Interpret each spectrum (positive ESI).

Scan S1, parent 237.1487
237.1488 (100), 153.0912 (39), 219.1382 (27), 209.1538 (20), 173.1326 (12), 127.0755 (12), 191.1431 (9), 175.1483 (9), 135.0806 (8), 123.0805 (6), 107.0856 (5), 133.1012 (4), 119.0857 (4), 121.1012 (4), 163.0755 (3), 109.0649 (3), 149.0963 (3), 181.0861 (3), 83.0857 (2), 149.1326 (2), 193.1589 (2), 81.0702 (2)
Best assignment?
C14H21O3+; most likely C14H20O3 as [M+H]+. No structure assigned. Elutes at 9.9 min.
Peak assignments: 81.0702 = C6H9+; 83.0857 = C6H11+; 107.0856 = C8H11+; 109.0649 = C7H9O+; 119.0857 = C9H11+; 121.1012 = C9H13+; 123.0805 = C8H11O+; 127.0755 = C7H11O2+; 133.1012 = C10H13+; 135.0806 = C9H11O+; 149.0963 = C10H13O+ (C4H8O2 lost); 149.1326 = C11H17+ (C3H4O3 lost); 153.0912 = C9H13O2+ (C5H8O lost); 163.0755 = C10H11O2+ (C4H10O lost); 173.1326 = C13H17+ (CH2O2 + H2O lost); 175.1483 = C13H19+ (CH2O3 lost); 181.0861 = C10H13O3+ (C4H8 lost); 191.1431 = C13H19O+ (CH2O2 lost); 193.1589 = C13H21O+ (CO2 lost); 209.1538 = C13H21O2+ (CO lost); 219.1382 = C14H19O2+ (H2O lost); 237.1488 = C14H21O3+ precursor

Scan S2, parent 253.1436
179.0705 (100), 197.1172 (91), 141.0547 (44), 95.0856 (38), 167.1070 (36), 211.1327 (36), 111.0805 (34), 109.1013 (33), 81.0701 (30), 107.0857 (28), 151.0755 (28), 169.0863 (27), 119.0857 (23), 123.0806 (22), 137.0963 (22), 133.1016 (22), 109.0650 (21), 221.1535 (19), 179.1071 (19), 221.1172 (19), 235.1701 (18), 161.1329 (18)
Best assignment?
The ion is C14H21O4+. Elutes at 9.9 min.
Peak assignments: 81.0701 = C6H9+; 95.0856 = C7H11+; 107.0857 = C8H11+; 109.0650 = C7H9O+; 109.1013 = C8H13+; 111.0805 = C7H11O+; 119.0857 = C9H11+; 123.0806 = C8H11O+; 133.1016 = C10H13+; 137.0963 = C9H13O+; 141.0547 = C7H9O3+; 151.0755 = C9H11O2+; 161.1329 = C12H17+ (C2H4O4 lost); 167.1070 = C10H15O2+ (C4H6O2 lost); 169.0863 = C9H13O3+ (C5H8O lost); 179.0705 = C10H11O3+ (C4H10O lost); 179.1071 = C11H15O2+ (C3H6O2 lost); 197.1172 = C11H17O3+ (C3H4O lost); 211.1327 = C12H19O3+ (C2H2O lost); 221.1172 = C13H17O3+ (CH4O lost)

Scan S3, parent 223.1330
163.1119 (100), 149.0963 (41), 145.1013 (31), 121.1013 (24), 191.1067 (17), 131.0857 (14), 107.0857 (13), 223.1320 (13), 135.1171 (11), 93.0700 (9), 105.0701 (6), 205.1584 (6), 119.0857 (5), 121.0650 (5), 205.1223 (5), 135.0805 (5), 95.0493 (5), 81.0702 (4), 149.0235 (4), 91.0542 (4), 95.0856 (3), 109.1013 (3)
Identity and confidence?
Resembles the [M+H]+ spectrum of Methyl jasmonate (CCC=CCC1C(=O)CCC1CC(=O)OC, m/z 225.1485); the precursor differs by -H2. 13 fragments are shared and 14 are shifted. So [M+H]+ of C13H18O3. The link is tentative. Elutes at 10.0 min.
Peak assignments: 81.0702 = C6H9+; 91.0542 = C7H7+; 93.0700 = C7H9+; 95.0493 = C6H7O+; 95.0856 = C7H11+; 105.0701 = C8H9+; 107.0857 = C8H11+; 109.1013 = C8H13+; 119.0857 = C9H11+; 121.0650 = C8H9O+; 121.1013 = C9H13+; 131.0857 = C10H11+ (C3H8O3 lost); 145.1013 = C11H13+ (C2H6O3 lost); 149.0963 = C10H13O+ (C3H6O2 lost); 163.1119 = C11H15O+ (C2H4O2 lost); 191.1067 = C12H15O2+ (CH4O lost); 205.1223 = C13H17O2+ (H2O lost); 223.1320 = C13H19O3+ precursor

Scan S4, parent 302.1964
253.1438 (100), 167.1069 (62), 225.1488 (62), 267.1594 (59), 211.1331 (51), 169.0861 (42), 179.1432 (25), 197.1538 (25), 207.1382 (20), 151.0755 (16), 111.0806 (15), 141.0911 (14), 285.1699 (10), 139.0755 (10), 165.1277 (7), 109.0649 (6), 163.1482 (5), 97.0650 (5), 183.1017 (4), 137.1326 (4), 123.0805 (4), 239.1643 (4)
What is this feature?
The ion is C15H28NO5+. Elutes at 9.9 min.
Peak assignments: 97.0650 = C6H9O+; 109.0649 = C7H9O+; 111.0806 = C7H11O+; 137.1326 = C10H17+; 139.0755 = C8H11O2+; 141.0911 = C8H13O2+; 151.0755 = C9H11O2+; 163.1482 = C12H19+; 165.1277 = C11H17O+; 167.1069 = C10H15O2+; 169.0861 = C9H13O3+; 179.1432 = C12H19O+; 183.1017 = C10H15O3+; 197.1538 = C12H21O2+; 207.1382 = C13H19O2+ (C2H9NO3 lost); 211.1331 = C12H19O3+ (C3H9NO2 lost); 225.1488 = C13H21O3+ (C2H7NO2 lost); 253.1438 = C14H21O4+ (CH7NO lost); 267.1594 = C15H23O4+ (H2O + NH3 lost); 285.1699 = C15H25O5+ (NH3 lost)

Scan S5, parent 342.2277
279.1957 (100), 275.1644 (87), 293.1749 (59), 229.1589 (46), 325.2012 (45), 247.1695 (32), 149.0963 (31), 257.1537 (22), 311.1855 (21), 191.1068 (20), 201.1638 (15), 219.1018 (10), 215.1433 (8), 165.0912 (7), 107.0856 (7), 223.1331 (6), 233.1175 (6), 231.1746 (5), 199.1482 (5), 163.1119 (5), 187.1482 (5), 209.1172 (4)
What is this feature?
C18H32NO5+; most likely C18H28O5 as [M+NH4]+. No structure assigned. Elutes at 9.9 min.
Peak assignments: 107.0856 = C8H11+; 149.0963 = C10H13O+; 163.1119 = C11H15O+; 165.0912 = C10H13O2+; 187.1482 = C14H19+; 199.1482 = C15H19+; 201.1638 = C15H21+; 209.1172 = C12H17O3+; 215.1433 = C15H19O+; 223.1331 = C13H19O3+; 229.1589 = C16H21O+; 231.1746 = C16H23O+; 247.1695 = C16H23O2+ (C2H9NO3 lost); 257.1537 = C17H21O2+ (CH11NO3 lost); 275.1644 = C17H23O3+ (CH9NO2 lost); 279.1957 = C17H27O3+ (CH5NO2 lost); 293.1749 = C17H25O4+ (CH7NO lost); 311.1855 = C17H27O5+ (CH5N lost); 325.2012 = C18H29O5+ (NH3 lost)

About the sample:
Source given for the study: Ocean Environmental Samples
Mass spectrometer: Q Exactive
Sample: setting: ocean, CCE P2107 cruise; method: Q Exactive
Title: 220420 CCEP2107JA EnvMetabOrbi
MassIVE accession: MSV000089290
